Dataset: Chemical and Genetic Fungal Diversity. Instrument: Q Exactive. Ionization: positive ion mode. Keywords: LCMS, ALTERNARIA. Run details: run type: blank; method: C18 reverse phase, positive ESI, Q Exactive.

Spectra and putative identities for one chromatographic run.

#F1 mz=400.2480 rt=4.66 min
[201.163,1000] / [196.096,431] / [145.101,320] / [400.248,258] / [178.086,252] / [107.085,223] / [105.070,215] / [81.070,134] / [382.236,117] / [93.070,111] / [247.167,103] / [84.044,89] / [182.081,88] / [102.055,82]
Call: Likely formula C24H33NO4 ([M+H]+, ion C24H34NO4+).
Possible structures for C24H33NO4 [M+H]+ (probability): CC=CC=CC1C=CC2CC(C)CCC2C1(C)C(O)=C1C(=O)C(CO)N(C)C1=O 30%; CC=CC=CC1C=CC2CC(C)CCC2C1(C)C(=O)C1C(=O)NC(C(C)O)C1=O 25%; other 45%
Peaks: 400.248 precursor; 382.236 C24H32NO3+ (loss of H2O); 201.163 C15H21+; 196.096 C10H14NO3+; 182.081 C9H12NO3+; 178.086 C10H12NO2+; 145.101 C11H13+; 107.085 C8H11+; 105.070 C8H9+; 102.055 C4H8NO2+; 93.070 C7H9+; 84.044 C4H6NO+; 81.070 C6H9+

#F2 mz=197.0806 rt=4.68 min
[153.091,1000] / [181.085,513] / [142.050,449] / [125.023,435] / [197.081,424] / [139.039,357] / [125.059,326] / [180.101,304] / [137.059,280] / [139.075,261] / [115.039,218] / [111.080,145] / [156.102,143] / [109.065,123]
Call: The ion is C10H13O4+.
Peaks: 197.081 precursor; 153.091 C9H13O2+ (loss of CO2); 139.075 C8H11O2+ (loss of C2H2O2); 139.039 C7H7O3+ (loss of C3H6O); 137.059 C8H9O2+ (loss of C2H4O2); 125.059 C7H9O2+ (loss of C3H4O2); 125.023 C6H5O3+ (loss of C4H8O); 115.039 C5H7O3+ (loss of C5H6O); 111.080 C7H11O+ (loss of C3H2O3); 109.065 C7H9O+ (loss of C3H4O3)

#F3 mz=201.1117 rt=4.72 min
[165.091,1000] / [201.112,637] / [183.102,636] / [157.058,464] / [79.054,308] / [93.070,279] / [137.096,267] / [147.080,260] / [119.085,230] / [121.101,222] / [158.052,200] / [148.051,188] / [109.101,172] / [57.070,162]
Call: Likely formula C10H16O4 ([M+H]+, ion C10H17O4+).
Peaks: 201.112 precursor; 183.102 C10H15O3+ (loss of H2O); 165.091 C10H13O2+ (loss of 2 H2O); 147.080 C10H11O+ (loss of 3 H2O); 137.096 C9H13O+ (loss of CH2O2 + H2O); 121.101 C9H13+ (loss of CH4O4); 119.085 C9H11+ (loss of CH6O4); 109.101 C8H13+ (loss of C2H4O4); 93.070 C7H9+; 79.054 C6H7+; 57.070 C4H9+

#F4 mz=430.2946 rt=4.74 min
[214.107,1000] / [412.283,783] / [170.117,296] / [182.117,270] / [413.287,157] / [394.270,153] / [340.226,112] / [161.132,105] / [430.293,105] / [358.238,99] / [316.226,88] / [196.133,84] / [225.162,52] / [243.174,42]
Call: C26H39NO4, [M+H]+, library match (level 2). SMILES C1(C)(C2C=CC3CC(C)CC(C)C3C2C(=O)c2c(O)c(C(C)CC)n(C)c2O)OC1C.
Peaks: 430.293 precursor; 412.283 C26H38NO3+ (loss of H2O); 358.238 C22H32NO3+ (loss of C4H8O); 340.226 C22H30NO2+ (loss of C4H10O2); 316.226 C20H30NO2+; 243.174 C17H23O+; 225.162 C17H21+; 214.107 C10H16NO4+; 196.133 C11H18NO2+; 182.117 C10H16NO2+; 170.117 C9H16NO2+; 161.132 C12H17+

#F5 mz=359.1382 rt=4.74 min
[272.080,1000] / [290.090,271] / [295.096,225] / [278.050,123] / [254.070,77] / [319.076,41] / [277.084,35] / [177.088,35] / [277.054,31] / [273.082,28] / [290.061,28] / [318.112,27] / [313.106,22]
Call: Unassigned.
